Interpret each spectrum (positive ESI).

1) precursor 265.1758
dominant (> 70 %): 84.081 [C5H10N+] 86.097 [C5H12N+]
major (30–70 %): 212.128 [C11H18NO3+ (2 H2O + NH3 lost)] 265.176 [precursor] 181.134 [C10H17N2O+ (CH8O4 lost)]
minor (10–30 %): 229.155 [C11H21N2O3+ (2 H2O lost)] 164.107 [C10H14NO+] 247.165 [C11H23N2O4+ (H2O lost)] 158.997 81.034 [C5H5O+] 103.123 [C5H15N2+] 230.139 [C11H20NO4+ (H2O + NH3 lost)] 98.975 122.071
-> Likely formula C11H24N2O5 ([M+H]+, ion C11H25N2O5+). Estimated probability 0.95. Elutes at 0.3 min.
Structure candidates for C11H24N2O5 [M+H]+, most likely first: NCCCCCNCC(=O)C(O)C(O)C(O)CO (in silico) 13%; NCCCCCNC(C=O)C(O)C(O)C(O)CO (in silico) 3%; not listed 84%

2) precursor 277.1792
dominant (> 70 %): 123.044 [C7H7O2+]
minor (10–30 %): 277.181 [precursor] 121.101 [C9H13+] 163.075 [C10H11O2+]
trace (≤ 10 %): 135.117 [C10H15+] 107.086 [C8H11+] 149.060 [C9H9O2+] 81.070 [C6H9+] 93.070 [C7H9+] 67.055 [C5H7+] 79.055 [C6H7+] 177.092 124.048 137.060
-> Composition C17H25O3+; not identified further. Estimated probability 0.99. Elutes at 5.1 min.

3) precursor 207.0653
dominant (> 70 %): 119.049 [C8H7O+ (C3H4O3 lost)] 175.039 [C10H7O3+ (CH4O lost)] 147.044 [C9H7O2+ (C2H4O2 lost)]
major (30–70 %): 207.065 [precursor] 84.960 91.054 [C7H7+] 192.042 [C10H8O4+•]
trace (≤ 10 %): 143.998 102.970 132.949 196.030 119.085 [C9H11+ (C2O4 lost)] 100.939
-> Composition C11H11O4+; not identified further. Class: Cinnamic acids and derivatives. Estimated probability 1.00. Elutes at 2.9 min.

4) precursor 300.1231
dominant (> 70 %): 258.112 [C15H16NO3+ (C2H2O lost)]
minor (10–30 %): 138.055 [C7H8NO2+] 107.049 [C7H7O+] 300.123 [precursor]
trace (≤ 10 %): 152.071 [C8H10NO2+] 133.066 [C9H9O+] 259.114 168.041 191.151
-> Likely formula C17H17NO4 ([M+H]+, ion C17H18NO4+). Estimated probability 0.89. Elutes at 3.7 min.
Structure candidates for C17H17NO4 [M+H]+, most likely first: CC(=O)N1CC(c2ccc(O)cc2)Cc2c(O)cc(O)cc21 (in silico) 6%; CC(=O)Nc1cc2c(cc1O)OCC(c1ccc(O)cc1)C2 (in silico) 5%; not listed 89%

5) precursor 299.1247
dominant (> 70 %): 299.125 [precursor]
trace (≤ 10 %): 85.065 [C5H9O+] 121.101 [C9H13+] 190.909 94.994 219.009
-> Composition C16H20NaO4+; not identified further. This ion alone may not settle the call. Estimated probability 0.94. Elutes at 5.0 min.

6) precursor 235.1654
dominant (> 70 %): 84.081 [C5H10N+] 86.097 [C5H12N+]
minor (10–30 %): 216.951 164.107 [C10H14NO+ (H9NO3 lost)] 84.960 182.118 [C10H16NO2+ (2 H2O + NH3 lost)] 199.144 [C10H19N2O2+ (2 H2O lost)] 235.165 [precursor] 200.128 [C10H18NO3+ (H2O + NH3 lost)] 81.034 [C5H5O+] 103.123 [C5H15N2+] 217.154 [C10H21N2O3+ (H2O lost)]
trace (≤ 10 %): 218.139 [C10H20NO4+ (NH3 lost)] 181.133 [C10H17N2O+ (3 H2O lost)]
-> Likely formula C10H22N2O4 ([M+H]+, ion C10H23N2O4+). Class: Organooxygen compounds. Estimated probability 0.95. Elutes at 0.2 min.
Structure candidates for C10H22N2O4 [M+H]+, most likely first: 1-(5-aminopentylamino)-3,4,5-trihydroxypentan-2-one, NCCCCCNCC(=O)C(O)C(O)CO 39%; NCCCCCNCC1OC(O)C(O)C1O (in silico) 3%; not listed 58%

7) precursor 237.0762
dominant (> 70 %): 219.065 [C12H11O4+ (H2O lost)]
major (30–70 %): 237.076 [precursor]
minor (10–30 %): 79.054 [C6H7+] 151.039 [C8H7O3+ (C4H6O2 lost)] 191.071 173.060 [C11H9O2+ (CH2O2 + H2O lost)] 177.018 [C9H5O4+ (C3H8O lost)] 177.055 [C10H9O3+ (C2H4O2 lost)]
trace (≤ 10 %): 145.065 [C10H9O+ (C2H4O4 lost)] 201.052 105.094
-> Likely formula C12H12O5 ([M+H]+, ion C12H13O5+). Estimated probability 0.73. Elutes at 2.1 min.

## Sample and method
Source: Rattus
Mass spectrometer: Q Exactive
Preparation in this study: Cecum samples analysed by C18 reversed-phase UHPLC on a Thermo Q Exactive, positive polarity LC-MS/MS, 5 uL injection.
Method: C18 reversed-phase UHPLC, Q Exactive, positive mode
Material: cecum
Data set: SEED - Rat Cecum
